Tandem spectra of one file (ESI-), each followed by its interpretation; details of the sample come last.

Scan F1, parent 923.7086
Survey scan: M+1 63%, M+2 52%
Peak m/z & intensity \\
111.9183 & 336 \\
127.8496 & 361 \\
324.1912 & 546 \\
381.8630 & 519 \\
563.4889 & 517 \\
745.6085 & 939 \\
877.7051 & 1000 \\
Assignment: No annotation. Eluted at 621 s. CE 35.

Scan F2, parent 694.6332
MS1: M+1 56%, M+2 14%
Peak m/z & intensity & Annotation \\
85.1065 & 23 &  \\
237.2212 & 48 & C16H29O- \\
315.8166 & 22 &  \\
321.9465 & 22 &  \\
349.3452 & 67 & C24H45O- \\
367.3570 & 25 &  \\
378.3721 & 35 &  \\
392.3872 & 230 & C26H50NO- \\
549.4437 & 27 &  \\
600.6082 & 41 & C41H78NO- (loss of C2H6O4) \\
616.5986 & 25 &  \\
618.6169 & 75 & C41H80NO2- (loss of C2H4O3) \\
648.5326 & 57 &  \\
648.6267 & 1000 & C42H82NO3- (loss of CH2O2) \\
Assignment: Ion formula C43H84NO5-; adduct and structure open. Likely class: Sphingolipids. Estimated probability 1.00. Eluted at 623 s. CE 35.

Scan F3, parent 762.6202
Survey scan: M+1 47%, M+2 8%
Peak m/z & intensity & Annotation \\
105.8891 & 18 &  \\
109.9361 & 15 &  \\
111.0416 & 17 &  \\
112.9849 & 1000 & C2H2NaO4- \\
119.1555 & 18 &  \\
292.8231 & 30 &  \\
316.1942 & 26 &  \\
335.4034 & 29 &  \\
344.1808 & 29 &  \\
386.9252 & 27 &  \\
459.0959 & 30 &  \\
626.5026 & 51 & C36H68NO7- \\
635.6542 & 28 &  \\
716.5520 & 34 &  \\
Assignment: Ion formula C44H85NNaO7-; adduct and structure open. This ion alone may not settle the call. Estimated probability 0.98. Eluted at 625 s. CE 35.

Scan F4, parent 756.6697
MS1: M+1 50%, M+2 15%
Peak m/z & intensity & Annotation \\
283.2619 & 33 &  \\
295.2627 & 22 &  \\
337.3457 & 119 & C23H45O- \\
365.3414 & 22 &  \\
365.3778 & 39 &  \\
383.3510 & 100 & C24H47O3- \\
411.3827 & 52 & C26H51O3- \\
426.3918 & 52 & C26H52NO3- \\
438.3920 & 46 & C27H52NO3- \\
577.3573 & 26 &  \\
578.3591 & 169 &  \\
620.4060 & 72 &  \\
710.4563 & 161 &  \\
710.6636 & 1000 & C44H88NO5- (loss of CH2O2) \\
Assignment: Ion formula C45H90NO7-; adduct and structure open. Likely class: Sphingolipids. Estimated probability 1.00. Eluted at 628 s. CE 35.

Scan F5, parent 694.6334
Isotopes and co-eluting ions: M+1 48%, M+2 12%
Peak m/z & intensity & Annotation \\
237.2214 & 25 &  \\
263.2357 & 24 &  \\
264.2386 & 18 &  \\
349.3461 & 23 &  \\
350.3491 & 25 &  \\
366.3719 & 22 &  \\
392.3875 & 112 & C26H50NO- \\
393.3904 & 170 &  \\
409.3862 & 23 &  \\
601.6090 & 31 &  \\
617.6043 & 26 &  \\
619.6194 & 72 &  \\
648.6255 & 24 &  \\
649.6301 & 1000 &  \\
Assignment: Ion formula C43H84NO5-; adduct and structure open. Likely class: Sphingolipids. Estimated probability 0.94. Eluted at 631 s. CE 35.

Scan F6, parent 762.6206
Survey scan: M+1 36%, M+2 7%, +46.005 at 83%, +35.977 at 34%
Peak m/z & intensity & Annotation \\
94.8759 & 93 &  \\
111.0833 & 117 &  \\
112.9848 & 1000 & C2H2NaO4- \\
147.1287 & 131 &  \\
147.1943 & 168 &  \\
167.2013 & 159 &  \\
196.0835 & 146 & C6H14NO6- \\
348.9411 & 195 &  \\
631.4995 & 232 &  \\
Assignment: Ion formula C44H85NNaO7-; adduct and structure open. This ion alone may not settle the call. Estimated probability 0.92. Eluted at 632 s. CE 35.

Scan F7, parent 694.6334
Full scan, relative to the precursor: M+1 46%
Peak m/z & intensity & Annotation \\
96.0715 & 27 &  \\
130.9738 & 25 &  \\
239.2362 & 35 &  \\
349.3453 & 69 & C24H45O- \\
392.3873 & 227 & C26H50NO- \\
464.1783 & 32 &  \\
505.0020 & 32 &  \\
559.2551 & 29 &  \\
602.6223 & 88 & C41H80NO- (loss of C2H4O4) \\
618.6157 & 57 & C41H80NO2- (loss of C2H4O3) \\
619.7736 & 28 &  \\
650.6422 & 1000 & C42H84NO3- (loss of CO2) \\
Assignment: Ion formula C43H84NO5-; adduct and structure open. Likely class: Sphingolipids. Estimated probability 0.97. Eluted at 636 s. CE 35.

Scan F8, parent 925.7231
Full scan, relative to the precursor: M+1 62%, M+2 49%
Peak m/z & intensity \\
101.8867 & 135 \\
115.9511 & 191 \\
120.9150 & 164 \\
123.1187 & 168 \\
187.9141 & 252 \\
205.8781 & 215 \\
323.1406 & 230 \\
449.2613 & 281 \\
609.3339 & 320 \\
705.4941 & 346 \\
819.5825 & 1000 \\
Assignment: No confident match or formula. Eluted at 638 s. CE 35.

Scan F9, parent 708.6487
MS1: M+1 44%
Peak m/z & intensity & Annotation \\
96.9179 & 34 &  \\
181.1581 & 32 &  \\
243.7510 & 31 &  \\
249.8608 & 30 &  \\
251.2381 & 49 & C17H31O- \\
277.2543 & 45 & C19H33O- \\
289.0244 & 31 &  \\
346.2792 & 30 &  \\
349.3481 & 40 & C24H45O- \\
366.3763 & 46 & C24H48NO- \\
392.3909 & 248 & C26H50NO- \\
406.4040 & 60 & C27H52NO- \\
632.6364 & 57 & C42H82NO2- (loss of C2H4O3) \\
662.6483 & 1000 & C43H84NO3- (loss of CH2O2) \\
Assignment: Ion C44H86NO5-, likely [M+HCOO]- of C43H85NO3; structure open. Likely class: Sphingolipids. Estimated probability 0.97. Eluted at 638 s. CE 35.

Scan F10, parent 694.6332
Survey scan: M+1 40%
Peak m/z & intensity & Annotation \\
173.9927 & 209 &  \\
181.1814 & 192 &  \\
285.7106 & 225 &  \\
389.9521 & 249 &  \\
392.3881 & 480 & C26H50NO- \\
431.3491 & 253 &  \\
618.6151 & 336 & C41H80NO2- (loss of C2H4O3) \\
648.5306 & 284 &  \\
648.6291 & 1000 & C42H82NO3- (loss of CH2O2) \\
Assignment: Ion formula C43H84NO5-; adduct and structure open. Estimated probability 1.00. Eluted at 639 s. CE 35.

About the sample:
Instrument: Obitrap ID-X Tribrid
Run details: method: HILIC, negative ESI, metabolomics; run type: pooled QC; material: Bone
Title: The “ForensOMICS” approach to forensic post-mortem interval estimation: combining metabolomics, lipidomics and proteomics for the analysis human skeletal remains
